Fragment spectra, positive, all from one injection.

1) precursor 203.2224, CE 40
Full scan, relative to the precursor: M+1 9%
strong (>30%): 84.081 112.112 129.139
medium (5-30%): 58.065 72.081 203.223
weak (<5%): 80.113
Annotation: Spermine, C10H26N4, [M+H]+, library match (level 2). SMILES NCCCNCCCCNCCCN. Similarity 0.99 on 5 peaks. tR 39 s.
Fragment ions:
  58.065 C3H8N+
  72.081 C4H10N+
  84.081 C5H10N+
  129.139 C7H17N2+ (loss of C3H10N2)
  203.223 C10H27N4+ (precursor)

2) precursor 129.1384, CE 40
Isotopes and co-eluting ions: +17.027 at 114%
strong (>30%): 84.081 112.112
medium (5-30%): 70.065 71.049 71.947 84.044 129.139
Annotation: Composition C7H17N2+; not identified further. May be an in-source fragment. tR 42 s.
Fragment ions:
  70.065 C4H8N+ (loss of C3H9N)
  84.081 C5H10N+ (loss of C2H7N)
  112.112 C7H14N+ (loss of NH3)
  129.139 C7H17N2+ (precursor)

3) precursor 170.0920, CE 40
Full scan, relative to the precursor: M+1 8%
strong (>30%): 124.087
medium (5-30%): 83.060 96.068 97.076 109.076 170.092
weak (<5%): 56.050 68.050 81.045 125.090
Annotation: 1-Methyl-L-histidine, C7H11N3O2, [M+H]+, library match (level 2). SMILES Cn1cnc(CC(N)C(=O)O)c1 The spectrum does not separate it from alpha-Methylhistidine (CC(N)(Cc1c[nH]cn1)C(=O)O). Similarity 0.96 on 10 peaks. tR 46 s.
Fragment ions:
  56.050 C3H6N+
  68.050 C4H6N+
  81.045 C4H5N2+ (loss of C3H7NO2)
  83.060 C4H7N2+ (loss of C3H5NO2)
  97.076 C5H9N2+ (loss of C2H3NO2)
  109.076 C6H9N2+ (loss of CH3NO2)
  124.087 C6H10N3+ (loss of CH2O2)
  170.092 C7H12N3O2+ (precursor)

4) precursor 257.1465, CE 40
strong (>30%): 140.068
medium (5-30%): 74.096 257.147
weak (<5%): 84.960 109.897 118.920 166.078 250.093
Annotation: Composition C10H22N2NaO4+; not identified further. tR 53 s.
Fragment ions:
  74.096 C4H12N+
  140.068 C5H11NNaO2+
  257.147 C10H22N2NaO4+ (precursor)

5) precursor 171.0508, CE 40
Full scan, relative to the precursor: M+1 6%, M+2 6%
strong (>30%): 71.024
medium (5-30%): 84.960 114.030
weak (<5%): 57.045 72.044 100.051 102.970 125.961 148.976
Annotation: Likely formula C5H6N4O3 ([M+H]+, ion C5H7N4O3+). tR 56 s.
Fragment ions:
  71.024 C2H3N2O+
  114.030 C3H4N3O2+ (loss of C2H3NO)

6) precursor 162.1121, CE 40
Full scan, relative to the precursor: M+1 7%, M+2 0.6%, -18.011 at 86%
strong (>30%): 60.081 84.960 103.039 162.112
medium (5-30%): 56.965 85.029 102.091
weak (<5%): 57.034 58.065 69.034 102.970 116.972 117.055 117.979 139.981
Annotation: Composition C7H16NO3+; not identified further. Class: Organonitrogen compounds. tR 60 s.
Fragment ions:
  57.034 C3H5O+
  60.081 C3H10N+
  69.034 C4H5O+ (loss of C3H11NO2)
  85.029 C4H5O2+ (loss of C3H11NO)
  102.091 C5H12NO+ (loss of C2H4O2)
  103.039 C4H7O3+ (loss of C3H9N)
  162.112 C7H16NO3+ (precursor)

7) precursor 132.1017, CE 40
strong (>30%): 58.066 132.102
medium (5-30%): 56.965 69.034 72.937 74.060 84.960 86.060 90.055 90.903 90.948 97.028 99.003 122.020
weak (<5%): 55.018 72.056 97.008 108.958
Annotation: Composition C6H14NO2+; not identified further. tR 61 s.
Candidates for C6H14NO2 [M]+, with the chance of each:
  carboxymethyl-ethyl-dimethylazanium, CC[N+](C)(C)CC(=O)O, p=6%
  (2-methoxy-2-oxoethyl)-trimethylazanium, COC(=O)C[N+](C)(C)C, p=4%
  other, p=90%
Fragment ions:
  55.018 C3H3O+ (loss of C3H11NO)
  58.066 C3H8N+ (loss of C3H6O2)
  69.034 C4H5O+ (loss of C2H9NO)
  74.060 C3H8NO+ (loss of C3H6O)
  86.060 C4H8NO+ (loss of C2H6O)
  90.055 C3H8NO2+ (loss of C3H6)
  132.102 C6H14NO2+ (precursor)

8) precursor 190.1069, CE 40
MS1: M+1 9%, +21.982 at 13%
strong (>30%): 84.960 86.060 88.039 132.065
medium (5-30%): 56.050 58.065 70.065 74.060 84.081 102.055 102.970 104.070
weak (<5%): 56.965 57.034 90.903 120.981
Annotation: Composition C8H16NO4+; not identified further. tR 66 s.
Fragment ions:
  56.050 C3H6N+
  57.034 C3H5O+
  58.065 C3H8N+
  70.065 C4H8N+
  74.060 C3H8NO+
  84.081 C5H10N+
  86.060 C4H8NO+
  88.039 C3H6NO2+
  102.055 C4H8NO2+ (loss of C4H8O2)
  104.070 C4H10NO2+ (loss of C4H6O2)
  132.065 C5H10NO3+ (loss of C3H6O)

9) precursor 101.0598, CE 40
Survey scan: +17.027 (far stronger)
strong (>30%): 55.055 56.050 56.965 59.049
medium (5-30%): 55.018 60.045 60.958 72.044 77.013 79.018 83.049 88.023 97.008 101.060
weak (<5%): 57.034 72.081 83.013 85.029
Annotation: Likely formula C5H8O2 ([M+H]+, ion C5H9O2+). tR 68 s.
Candidates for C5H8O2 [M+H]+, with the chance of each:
  5-valerolactone, O=C1CCCCO1, p=47%
  4-pentenoic acid, C=CCCC(=O)O, p=5%
  Gamma-Valerolactone, CC1CCC(=O)O1, p=5%
  Glutaraldehyde, O=CCCCC=O, p=3%
  other, p=40%
Fragment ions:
  55.018 C3H3O+ (loss of C2H6O)
  55.055 C4H7+ (loss of CH2O2)
  57.034 C3H5O+ (loss of C2H4O)
  59.049 C3H7O+ (loss of C2H2O)
  83.049 C5H7O+ (loss of H2O)
  101.060 C5H9O2+ (precursor)

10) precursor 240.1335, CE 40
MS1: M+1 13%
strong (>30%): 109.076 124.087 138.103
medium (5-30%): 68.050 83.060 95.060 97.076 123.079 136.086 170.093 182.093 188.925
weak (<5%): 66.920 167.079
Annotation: Tentative composition C11H18N3O3+. tR 70 s.
Fragment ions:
  68.050 C4H6N+
  83.060 C4H7N2+
  95.060 C5H7N2+
  97.076 C5H9N2+
  109.076 C6H9N2+
  124.087 C6H10N3+
  136.086 C7H10N3+
  138.103 C7H12N3+
  170.093 C7H12N3O2+ (loss of C4H6O)
  182.093 C8H12N3O2+ (loss of C3H6O)

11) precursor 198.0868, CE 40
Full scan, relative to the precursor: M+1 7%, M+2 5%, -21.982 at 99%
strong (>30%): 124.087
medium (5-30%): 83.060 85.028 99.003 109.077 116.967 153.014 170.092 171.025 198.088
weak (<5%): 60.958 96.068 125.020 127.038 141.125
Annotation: Likely formula C8H11N3O3 ([M+H]+, ion C8H12N3O3+). tR 72 s.
Candidates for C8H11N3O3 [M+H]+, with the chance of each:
  2-formamido-3-(1-methylimidazol-4-yl)propanoic acid, Cn1cnc(CC(NC=O)C(=O)O)c1, p=6%
  2-formamido-3-(3-methylimidazol-4-yl)propanoic acid, Cn1cncc1CC(NC=O)C(=O)O, p=5%
  other, p=89%
Fragment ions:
  83.060 C4H7N2+
  85.028 C4H5O2+
  109.077 C6H9N2+ (loss of C2H3NO3)
  124.087 C6H10N3+ (loss of C2H2O3)
  170.092 C7H12N3O2+ (loss of CO)
  198.088 C8H12N3O3+ (precursor)

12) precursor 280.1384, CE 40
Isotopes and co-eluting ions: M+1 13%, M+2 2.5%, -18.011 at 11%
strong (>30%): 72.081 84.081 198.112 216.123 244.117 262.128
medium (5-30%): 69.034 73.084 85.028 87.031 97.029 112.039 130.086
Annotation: Level 3: related to the [M+H]+ ion of a known compound, CC(C)(C)C(N)C(=O)OCC(=O)C(O)C(O)C(O)CO, with -CH2 (-14.0157 Da). So [M+H]+ of C11H21NO7. Treat the relationship as a lead only. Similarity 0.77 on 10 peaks. tR 77 s.
Fragment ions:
  72.081 C4H10N+
  84.081 C5H10N+
  85.028 C4H5O2+
  97.029 C5H5O2+
  130.086 C6H12NO2+
  198.112 C10H16NO3+ (loss of CH6O4)
  216.123 C10H18NO4+ (loss of CH2O2 + H2O)
  262.128 C11H20NO6+ (loss of H2O)

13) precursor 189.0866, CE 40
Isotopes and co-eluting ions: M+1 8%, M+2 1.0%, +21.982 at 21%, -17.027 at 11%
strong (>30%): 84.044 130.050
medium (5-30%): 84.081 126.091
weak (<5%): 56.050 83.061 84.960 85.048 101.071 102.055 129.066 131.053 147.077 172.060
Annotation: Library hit: Aceglutamide; C7H12N2O4; [M+H]+; C(CCC(=N)O)(N=C(C)O)C(=O)O. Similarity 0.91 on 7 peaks. tR 78 s.
Fragment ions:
  56.050 C3H6N+
  84.044 C4H6NO+
  84.081 C5H10N+
  101.071 C4H9N2O+ (loss of C3H4O3)
  129.066 C5H9N2O2+ (loss of C2H4O2)
  130.050 C5H8NO3+ (loss of C2H5NO)
  172.060 C7H10NO4+ (loss of NH3)

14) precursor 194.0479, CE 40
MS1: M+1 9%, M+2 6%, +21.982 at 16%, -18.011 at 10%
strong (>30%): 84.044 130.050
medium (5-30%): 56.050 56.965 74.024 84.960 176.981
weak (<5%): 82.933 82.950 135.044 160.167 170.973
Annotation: Likely formula C6H11NO4S ([M+H]+, ion C6H12NO4S+). Class: Carboxylic acids and derivatives. tR 80 s.
Fragment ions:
  56.050 C3H6N+
  74.024 C2H4NO2+
  84.044 C4H6NO+
  130.050 C5H8NO3+ (loss of CH4OS)

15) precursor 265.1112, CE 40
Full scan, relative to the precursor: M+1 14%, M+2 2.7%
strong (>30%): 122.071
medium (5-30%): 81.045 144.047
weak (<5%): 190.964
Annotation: Composition C12H17N4OS+; not identified further. tR 80 s.
Fragment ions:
  81.045 C4H5N2+
  122.071 C6H8N3+
  144.047 C6H10NOS+

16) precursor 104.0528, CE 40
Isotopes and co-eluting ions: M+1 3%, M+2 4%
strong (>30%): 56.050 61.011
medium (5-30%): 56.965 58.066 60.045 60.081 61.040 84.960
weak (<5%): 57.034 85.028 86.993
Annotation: Composition C4H10NS+; not identified further. May be an in-source fragment. tR 86 s.
Fragment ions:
  56.050 C3H6N+ (loss of CH4S)
  58.066 C3H8N+ (loss of CH2S)
  60.081 C3H10N+ (loss of CS)
  61.011 C2H5S+ (loss of C2H5N)

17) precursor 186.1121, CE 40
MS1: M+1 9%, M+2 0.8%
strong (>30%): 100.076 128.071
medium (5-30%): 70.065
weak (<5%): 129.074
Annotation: Composition C9H16NO3+; not identified further. Class: Carboxylic acids and derivatives. tR 89 s.
Fragment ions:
  70.065 C4H8N+
  100.076 C5H10NO+ (loss of C4H6O2)
  128.071 C6H10NO2+ (loss of C3H6O)

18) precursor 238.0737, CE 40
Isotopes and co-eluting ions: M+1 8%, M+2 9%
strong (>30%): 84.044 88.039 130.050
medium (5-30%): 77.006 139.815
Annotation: Composition C8H16NO5S+; not identified further. tR 92 s.
Candidates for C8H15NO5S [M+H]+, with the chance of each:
  CC(=O)NC(CS(=O)CCCO)C(=O)O (in silico), p=14%
  2-acetamido-3-(2-methoxyethylsulfinyl)propanoic acid, COCCS(=O)CC(NC(C)=O)C(=O)O, p=6%
  CC(=O)NC(CS(=O)CC(C)O)C(=O)O (in silico), p=5%
  other, p=75%
Fragment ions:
  77.006 C2H5OS+
  84.044 C4H6NO+
  88.039 C3H6NO2+
  130.050 C5H8NO3+

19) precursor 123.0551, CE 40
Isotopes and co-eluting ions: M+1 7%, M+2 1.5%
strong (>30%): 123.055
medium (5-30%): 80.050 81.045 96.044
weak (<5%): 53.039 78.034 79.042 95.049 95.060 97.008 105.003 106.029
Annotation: Formula C6H6N2O, ion [M+H]+. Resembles Nicotinamide (c1(C(N)=O)cccnc1) but not peak for peak; possibly an isomer. Alternative with the same formula: Isonicotinamide (NC(=O)c1ccncc1). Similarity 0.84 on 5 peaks. tR 95 s.
Fragment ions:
  53.039 C4H5+ (loss of C2H2N2O)
  78.034 C5H4N+ (loss of CH3NO)
  80.050 C5H6N+ (loss of HNCO)
  95.060 C5H7N2+ (loss of CO)
  96.044 C5H6NO+ (loss of HCN)
  106.029 C6H4NO+ (loss of NH3)
  123.055 C6H7N2O+ (precursor)

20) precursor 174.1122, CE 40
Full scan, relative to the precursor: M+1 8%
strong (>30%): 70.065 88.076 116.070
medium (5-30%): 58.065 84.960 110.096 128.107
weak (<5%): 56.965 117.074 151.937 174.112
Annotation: Likely formula C8H15NO3 ([M+H]+, ion C8H16NO3+). tR 98 s.
Fragment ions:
  58.065 C3H8N+
  70.065 C4H8N+
  88.076 C4H10NO+ (loss of C4H6O2)
  110.096 C7H12N+ (loss of CH2O2 + H2O)
  116.070 C5H10NO2+ (loss of C3H6O)
  128.107 C7H14NO+ (loss of CH2O2)
  174.112 C8H16NO3+ (precursor)

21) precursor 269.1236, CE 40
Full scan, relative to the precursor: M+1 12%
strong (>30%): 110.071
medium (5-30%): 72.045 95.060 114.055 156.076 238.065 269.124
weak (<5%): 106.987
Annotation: Best structure, with high confidence: N-Acetyl-L-carnosine, CC(=O)NCCC(=O)NC(Cc1cnc[nH]1)C(=O)O (C11H16N4O4, [M+H]+). tR 101 s.
Candidates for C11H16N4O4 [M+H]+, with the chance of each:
  N-Acetyl-L-carnosine, CC(=O)NCCC(=O)NC(Cc1cnc[nH]1)C(=O)O, p=90%
  other, p=10%
Fragment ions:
  72.045 C3H6NO+
  95.060 C5H7N2+
  110.071 C5H8N3+ histidine immonium
  114.055 C5H8NO2+
  156.076 C6H10N3O2+
  269.124 C11H17N4O4+ (precursor)

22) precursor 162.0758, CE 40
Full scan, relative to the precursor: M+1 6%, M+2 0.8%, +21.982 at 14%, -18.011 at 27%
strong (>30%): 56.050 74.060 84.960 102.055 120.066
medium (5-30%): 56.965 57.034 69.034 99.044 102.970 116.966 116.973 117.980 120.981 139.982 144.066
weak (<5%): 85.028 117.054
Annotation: Likely formula C6H11NO4 ([M+H]+, ion C6H12NO4+). tR 104 s.
Candidates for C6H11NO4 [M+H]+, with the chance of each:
  N-acetyl-threonine, CC(=O)NC(C(=O)O)C(C)O, p=11%
  other, p=89%
Fragment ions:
  56.050 C3H6N+
  57.034 C3H5O+
  69.034 C4H5O+ (loss of C2H7NO3)
  74.060 C3H8NO+ (loss of C3H4O3)
  85.028 C4H5O2+ (loss of C2H7NO2)
  99.044 C5H7O2+ (loss of CH5NO2)
  102.055 C4H8NO2+ (loss of C2H4O2)
  117.054 C5H9O3+ (loss of CH3NO)
  120.066 C4H10NO3+ (loss of C2H2O)
  144.066 C6H10NO3+ (loss of H2O)

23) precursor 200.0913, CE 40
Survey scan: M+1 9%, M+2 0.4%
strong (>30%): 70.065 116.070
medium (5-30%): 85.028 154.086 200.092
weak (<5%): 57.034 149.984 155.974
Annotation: Likely formula C9H13NO4 ([M+H]+, ion C9H14NO4+). tR 111 s.
Candidates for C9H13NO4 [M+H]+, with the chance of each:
  1-(4-oxobutanoyl)pyrrolidine-2-carboxylic acid, O=CCCC(=O)N1CCCC1C(=O)O, p=18%
  1-(3-oxobutanoyl)pyrrolidine-2-carboxylic acid, CC(=O)CC(=O)N1CCCC1C(=O)O (in silico), p=3%
  other, p=79%
Fragment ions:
  70.065 C4H8N+
  85.028 C4H5O2+
  116.070 C5H10NO2+ (loss of C4H4O2)
  154.086 C8H12NO2+ (loss of CH2O2)
  200.092 C9H14NO4+ (precursor)

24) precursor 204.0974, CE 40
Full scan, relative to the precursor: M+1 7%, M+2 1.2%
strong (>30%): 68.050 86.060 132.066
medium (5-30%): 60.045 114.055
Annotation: Composition C7H14N3O4+; not identified further. tR 111 s.
Fragment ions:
  60.045 C2H6NO+
  68.050 C4H6N+
  86.060 C4H8NO+
  114.055 C5H8NO2+ (loss of C2H6N2O2)
  132.066 C5H10NO3+ (loss of C2H4N2O)

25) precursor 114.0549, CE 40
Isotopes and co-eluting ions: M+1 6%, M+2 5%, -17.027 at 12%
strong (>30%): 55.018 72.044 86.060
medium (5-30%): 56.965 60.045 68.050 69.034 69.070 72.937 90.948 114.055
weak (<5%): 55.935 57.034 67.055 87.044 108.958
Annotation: Composition C5H8NO2+; not identified further. tR 113 s.
Fragment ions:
  55.018 C3H3O+ (loss of C2H5NO)
  60.045 C2H6NO+ (loss of C3H2O)
  68.050 C4H6N+ (loss of CH2O2)
  69.034 C4H5O+ (loss of CH3NO)
  72.044 C3H6NO+ (loss of C2H2O)
  86.060 C4H8NO+ (loss of CO)
  114.055 C5H8NO2+ (precursor)

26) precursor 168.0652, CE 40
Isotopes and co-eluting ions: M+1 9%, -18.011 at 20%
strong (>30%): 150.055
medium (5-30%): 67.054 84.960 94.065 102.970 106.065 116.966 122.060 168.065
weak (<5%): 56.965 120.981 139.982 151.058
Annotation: Likely formula C8H9NO3 ([M+H]+, ion C8H10NO3+). tR 113 s.
Candidates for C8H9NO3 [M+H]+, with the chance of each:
  Pyridoxal, Cc1ncc(CO)c(C=O)c1O, p=15%
  other, p=85%
Fragment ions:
  67.054 C5H7+
  94.065 C6H8N+ (loss of C2H2O3)
  106.065 C7H8N+ (loss of CH2O3)
  122.060 C7H8NO+ (loss of CH2O2)
  150.055 C8H8NO2+ (loss of H2O)
  168.065 C8H10NO3+ (precursor)

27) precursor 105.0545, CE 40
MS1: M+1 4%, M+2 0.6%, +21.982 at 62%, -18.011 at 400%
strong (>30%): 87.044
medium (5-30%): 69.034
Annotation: Likely formula C4H8O3 ([M+H]+, ion C4H9O3+). tR 126 s.
Candidates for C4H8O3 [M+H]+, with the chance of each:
  4-Hydroxybutyric acid, O=C(O)CCCO, p=11%
  other, p=89%
Fragment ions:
  69.034 C4H5O+ (loss of 2 H2O)
  87.044 C4H7O2+ (loss of H2O)

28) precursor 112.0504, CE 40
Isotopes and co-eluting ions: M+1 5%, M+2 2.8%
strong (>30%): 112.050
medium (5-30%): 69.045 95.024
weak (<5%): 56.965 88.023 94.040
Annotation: Composition C4H6N3O+; not identified further. Class: Diazines. May be an in-source fragment. tR 130 s.
Fragment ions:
  69.045 C3H5N2+ (loss of HNCO)
  94.040 C4H4N3+ (loss of H2O)
  95.024 C4H3N2O+ (loss of NH3)
  112.050 C4H6N3O+ (precursor)

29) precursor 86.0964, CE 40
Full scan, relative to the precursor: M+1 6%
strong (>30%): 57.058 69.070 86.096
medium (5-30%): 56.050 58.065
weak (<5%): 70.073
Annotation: Composition C5H12N+; not identified further. tR 132 s.
Fragment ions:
  56.050 C3H6N+ (loss of C2H6)
  58.065 C3H8N+ (loss of C2H4)
  69.070 C5H9+ (loss of NH3)
  86.096 C5H12N+ (precursor)

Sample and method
Source: Canis lupus familiaris
Instrument: Thermo Q Exactive Orbitrap
Material: serum
This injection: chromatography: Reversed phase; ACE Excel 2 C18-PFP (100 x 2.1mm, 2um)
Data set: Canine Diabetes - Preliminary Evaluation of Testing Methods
